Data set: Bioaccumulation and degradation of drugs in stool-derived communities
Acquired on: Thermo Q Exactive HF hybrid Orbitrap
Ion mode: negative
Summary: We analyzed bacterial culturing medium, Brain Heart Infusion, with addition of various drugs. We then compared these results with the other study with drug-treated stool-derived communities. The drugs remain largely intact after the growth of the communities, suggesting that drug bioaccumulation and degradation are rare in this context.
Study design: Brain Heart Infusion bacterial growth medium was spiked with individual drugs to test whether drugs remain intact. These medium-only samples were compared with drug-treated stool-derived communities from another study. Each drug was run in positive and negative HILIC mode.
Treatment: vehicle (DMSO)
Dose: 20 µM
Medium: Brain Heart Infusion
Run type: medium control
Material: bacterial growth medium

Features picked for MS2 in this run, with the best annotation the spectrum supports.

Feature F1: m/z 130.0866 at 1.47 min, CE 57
VERY STRONG | 88.039 [C3H6NO2- (C3H6 lost)], 130.087 [C6H12NO2- precursor]
MEDIUM | 80.016, 128.011
Call: The ion is C6H12NO2-. Possibly formed in the source. Estimated probability 0.95.

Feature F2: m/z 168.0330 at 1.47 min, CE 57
VERY STRONG | 96.959 [HO4S- (C4H9N lost)], 168.033 [C4H10NO4S- precursor]
STRONG | 79.956
MEDIUM | 95.951
WEAK | 108.045
Call: Ion C4H10NO4S-, likely [M-H]- of C4H11NO4S; structure open. Likely class: Organic sulfuric acids and derivatives. Estimated probability 1.00.
Candidates for C4H11NO4S [M-H]-, with the chance of each: [2-(dimethylamino)ethoxy]sulfonic acid, CN(C)CCOS(=O)(=O)O 0.18 | 2-(ethylamino)ethyl hydrogen sulfate, CCNCCOS(=O)(=O)O 0.07 | (2-amino-2-methylpropyl) hydrogen sulfate, CC(C)(N)COS(=O)(=O)O 0.03 | other 0.72

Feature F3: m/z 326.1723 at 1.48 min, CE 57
VERY STRONG | 326.172 [C15H24N3O5- precursor]
STRONG | 68.995, 112.984, 116.071 [C5H10NO2-]
MEDIUM | 82.029 [C4H4NO-], 144.039 [C4H6N3O3-], 209.092 [C10H13N2O3-], 228.027
Call: The ion is C15H24N3O5-. Estimated probability 0.98.

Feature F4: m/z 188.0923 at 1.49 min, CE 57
VERY STRONG | 86.060 [C4H8NO-], 118.050 [C4H8NO3- (C4H6O lost)], 188.092 [C8H14NO4- precursor]
STRONG | 170.082 [C8H12NO3- (H2O lost)]
MEDIUM | 98.024 [C4H4NO2- (C4H10O2 lost)], 99.925, 100.040 [C4H6NO2- (C4H8O2 lost)], 112.076 [C6H10NO- (C2H4O3 lost)], 115.920, 116.050 [C8H6N- (H8O4 lost)], 144.103 [C7H14NO2- (CO2 lost)]
WEAK | 95.993, 104.935, 152.864, 159.877, 171.831
Call: Ion C8H14NO4-, likely [M-H]- of C8H15NO4; structure open. Estimated probability 0.97.
Candidates for C8H15NO4 [M-H]-, with the chance of each: 2 -(Butylamido)-4-hydroxybutanoic acid, CCCC(=O)NC(CCO)C(=O)O 0.19 | 4-hydroxy-2-(2-methylpropanoylamino)butanoic acid, CC(C)C(=O)NC(CCO)C(=O)O (in silico) 0.03 | other 0.78

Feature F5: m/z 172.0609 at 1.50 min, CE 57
VERY STRONG | 88.039 [C3H6NO2- (C4H4O2 lost)], 99.925, 128.071 [C6H10NO2- (CO2 lost)], 172.060 [C7H10NO4- precursor]
STRONG | 80.897
Call: Ion C7H10NO4-, likely [M-H]- of C7H11NO4; structure open. Estimated probability 0.96.
Candidates for C7H11NO4 [M-H]-, with the chance of each: 2-(2-oxobutanoylamino)propanoic acid, CCC(=O)C(=O)NC(C)C(=O)O 0.26 | other 0.74

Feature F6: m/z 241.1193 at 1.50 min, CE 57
VERY STRONG | 241.119 [C11H17N2O4- precursor]
STRONG | 197.129 [C10H17N2O2- (CO2 lost)]
MEDIUM | 82.029 [C4H4NO-], 141.103 [C7H13N2O-]
WEAK | 58.029, 70.029 [C3H4NO-], 82.065, 84.044 [C4H6NO-], 110.023, 112.040 [C5H6NO2-], 127.050, 130.086 [C6H12NO2-], 168.090, 169.134, 197.108, 197.185
Call: Ion C11H17N2O4-, likely [M-H]- of C11H18N2O4; structure open. Likely class: Carboxylic acids and derivatives. Estimated probability 0.98.
Candidates for C11H18N2O4 [M-H]-, with the chance of each: Pyroglutamylleucine, CC(C)CC(NC(=O)C1CCC(=O)N1)C(=O)O 0.41 | PyroglutamylIsoleucine, CCC(C)C(NC(=O)C1CCC(=O)N1)C(=O)O 0.28 | 2-[(5-oxopyrrolidine-2-carbonyl)amino]hexanoic acid, CCCCC(NC(=O)C1CCC(=O)N1)C(=O)O 0.05 | other 0.26

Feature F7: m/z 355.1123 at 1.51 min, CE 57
VERY STRONG | 68.995 [CF3-], 112.985 [C2F3O2-]
MEDIUM | 90.101, 242.745
Call: The ion is C13H18F3N2O6-. Likely class: Carboxylic acids and derivatives. Another ion of the same compound would help confirm this. Estimated probability 0.98.

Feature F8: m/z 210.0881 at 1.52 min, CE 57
VERY STRONG | 210.089 [C9H12N3O3- precursor]
STRONG | 151.050 [C7H7N2O2- (C2H5NO lost)]
MEDIUM | 58.029 [C2H4NO-], 80.964, 96.008 [C4H2NO2-], 98.024 [C4H4NO2-], 113.071 [C5H9N2O- (C4H3NO2 lost)], 149.072 [C8H9N2O- (CH3NO2 lost)], 165.067 [C8H9N2O2- (CH3NO lost)], 167.081 [C8H11N2O2- (HNCO lost)], 192.076 [C9H10N3O2- (H2O lost)]
WEAK | 165.021
Call: The ion is C9H12N3O3-. Likely class: Carboxylic acids and derivatives. Estimated probability 0.93.

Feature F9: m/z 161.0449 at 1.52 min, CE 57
VERY STRONG | 87.008 [C3H3O3- (C3H6O2 lost)]
MEDIUM | 99.044 [C5H7O2- (CH2O3 lost)], 161.044 [C6H9O5- precursor]
WEAK | 59.013, 112.038, 116.928
Call: The ion is C6H9O5-. Estimated probability 1.00.

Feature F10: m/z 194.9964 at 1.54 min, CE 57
VERY STRONG | 80.964 [HO3S-]
STRONG | 194.996 [C5H7O6S- precursor]
WEAK | 79.956, 130.992
Call: Ion C5H7O6S-, likely [M-H]- of C5H8O6S; structure open. Estimated probability 0.99.
Candidates for C5H8O6S [M-H]-, with the chance of each: O=C(O)C(=O)CCCS(=O)(=O)O (in silico) 0.07 | 2-oxo-4-sulfopentanoic acid, CC(CC(=O)C(=O)O)S(=O)(=O)O 0.05 | COC(=O)C(=O)CCS(=O)(=O)O (in silico) 0.03 | other 0.85

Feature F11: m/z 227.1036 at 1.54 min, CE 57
VERY STRONG | 98.024 [C4H4NO2-], 183.114 [C9H15N2O2- (CO2 lost)], 227.104 [C10H15N2O4- precursor]
MEDIUM | 77.091, 92.995, 101.127, 142.992, 166.086 [C9H12NO2- (CH3NO2 lost)], 188.926
Call: Ion C10H15N2O4-, likely [M-H]- of C10H16N2O4; structure open. Estimated probability 0.97.
Candidates for C10H16N2O4 [M-H]-, with the chance of each: CC(C)CC1NC(=O)C(CC(=O)O)NC1=O 0.07 | 2-(5-butan-2-yl-3,6-dioxopiperazin-2-yl)acetic acid, CCC(C)C1NC(=O)C(CC(=O)O)NC1=O (in silico) 0.04 | other 0.89

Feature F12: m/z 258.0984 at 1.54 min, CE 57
VERY STRONG | 214.108 [C10H16NO4- (CO2 lost)]
STRONG | 85.028 [C4H5O2-], 170.118 [C9H16NO2- (C2O4 lost)]
MEDIUM | 81.917, 136.982, 150.919, 196.096 [C10H14NO3- (CH2O3 lost)]
Call: Ion C11H16NO6-, likely [M-H]- of C11H17NO6; structure open. Likely class: Carboxylic acids and derivatives. Estimated probability 0.96.

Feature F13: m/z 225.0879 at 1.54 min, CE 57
VERY STRONG | 225.088 [C10H13N2O4- precursor]
STRONG | 181.098 [C9H13N2O2- (CO2 lost)]
MEDIUM | 70.055, 79.956, 92.995, 93.127, 113.072 [C5H9N2O-], 153.067 [C7H9N2O2- (C3H4O2 lost)], 165.066 [C8H9N2O2- (C2H4O2 lost)], 167.046 [C7H7N2O3- (C3H6O lost)], 181.080
Call: The ion is C10H13N2O4-. Likely class: Carboxylic acids and derivatives. Estimated probability 1.00.

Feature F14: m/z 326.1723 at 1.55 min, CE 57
VERY STRONG | 326.172 [C15H24N3O5- precursor]
STRONG | 116.071 [C5H10NO2-]
MEDIUM | 68.995, 112.985, 166.087 [C9H12NO2-], 171.150 [C9H19N2O-], 183.113 [C9H15N2O2-], 209.093 [C10H13N2O3-], 282.182 [C14H24N3O3- (CO2 lost)]
WEAK | 58.899, 67.963, 95.013 [C5H3O2-], 239.129 [C13H19O4- (C2H5N3O lost)], 297.807
Call: The ion is C15H24N3O5-. Estimated probability 1.00.

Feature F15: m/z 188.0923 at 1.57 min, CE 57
VERY STRONG | 86.060 [C4H8NO-], 118.050 [C4H8NO3- (C4H6O lost)], 188.092 [C8H14NO4- precursor]
STRONG | 59.013 [C2H3O2-]
MEDIUM | 86.908, 98.024 [C4H4NO2- (C4H10O2 lost)], 99.925, 100.040 [C4H6NO2- (C4H8O2 lost)], 102.055 [C4H8NO2- (C4H6O2 lost)], 112.076 [C6H10NO- (C2H4O3 lost)], 115.919, 143.053, 144.102 [C7H14NO2- (CO2 lost)], 170.081 [C8H12NO3- (H2O lost)]
WEAK | 135.840
Call: Ion C8H14NO4-, likely [M-H]- of C8H15NO4; structure open. Estimated probability 0.96.
Candidates for C8H15NO4 [M-H]-, with the chance of each: 2 -(Butylamido)-4-hydroxybutanoic acid, CCCC(=O)NC(CCO)C(=O)O 0.19 | 4-hydroxy-2-(2-methylpropanoylamino)butanoic acid, CC(C)C(=O)NC(CCO)C(=O)O (in silico) 0.03 | other 0.78

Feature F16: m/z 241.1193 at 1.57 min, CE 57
VERY STRONG | 241.119 [C11H17N2O4- precursor]
STRONG | 197.129 [C10H17N2O2- (CO2 lost)]
MEDIUM | 82.029 [C4H4NO-], 141.102 [C7H13N2O-]
WEAK | 62.976, 70.029 [C3H4NO-], 84.045, 112.039 [C5H6NO2-], 127.050 [C5H7N2O2-], 130.086 [C6H12NO2-], 131.935, 168.089, 169.134, 179.117, 197.108
Call: Ion C11H17N2O4-, likely [M-H]- of C11H18N2O4; structure open. Likely class: Carboxylic acids and derivatives. Estimated probability 0.99.
Candidates for C11H18N2O4 [M-H]-, with the chance of each: Pyroglutamylleucine, CC(C)CC(NC(=O)C1CCC(=O)N1)C(=O)O 0.41 | PyroglutamylIsoleucine, CCC(C)C(NC(=O)C1CCC(=O)N1)C(=O)O 0.28 | 2-[(5-oxopyrrolidine-2-carbonyl)amino]hexanoic acid, CCCCC(NC(=O)C1CCC(=O)N1)C(=O)O 0.05 | other 0.26

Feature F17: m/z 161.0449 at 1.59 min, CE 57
VERY STRONG | 87.008 [C3H3O3- (C3H6O2 lost)]
MEDIUM | 59.013 [C2H3O2-], 99.044 [C5H7O2- (CH2O3 lost)], 119.035 [C4H7O4- (C2H2O lost)], 161.045 [C6H9O5- precursor]
WEAK | 69.885, 71.049, 73.028 [C3H5O2- (C3H4O3 lost)]
Call: The ion is C6H9O5-. Estimated probability 1.00.

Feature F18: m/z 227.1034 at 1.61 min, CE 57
VERY STRONG | 98.024 [C4H4NO2-]
STRONG | 227.105 [C10H15N2O4- precursor]
MEDIUM | 70.029 [C3H4NO-], 80.965, 92.994, 163.000, 183.113 [C9H15N2O2- (CO2 lost)]
WEAK | 69.953
Call: Ion C10H15N2O4-, likely [M-H]- of C10H16N2O4; structure open. Estimated probability 0.98.

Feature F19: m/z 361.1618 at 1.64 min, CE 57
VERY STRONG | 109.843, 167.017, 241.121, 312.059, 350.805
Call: Unknown.

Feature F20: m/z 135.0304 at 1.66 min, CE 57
VERY STRONG | 92.025 [C4H2N3- (HNCO lost)], 135.031 [C5H3N4O- precursor]
STRONG | 65.014 [C3HN2- (C2H2N2O lost)]
MEDIUM | 66.009, 107.036 [C4H3N4- (CO lost)], 108.039
WEAK | 93.022, 93.028, 108.031
Call: The ion is C5H3N4O-. Likely class: Imidazopyrimidines. Estimated probability 1.00.

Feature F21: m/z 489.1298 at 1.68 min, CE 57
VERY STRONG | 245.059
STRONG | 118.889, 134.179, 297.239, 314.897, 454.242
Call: Unassigned.

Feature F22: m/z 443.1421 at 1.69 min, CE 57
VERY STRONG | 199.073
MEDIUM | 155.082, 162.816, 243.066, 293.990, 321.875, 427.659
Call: Not annotated.
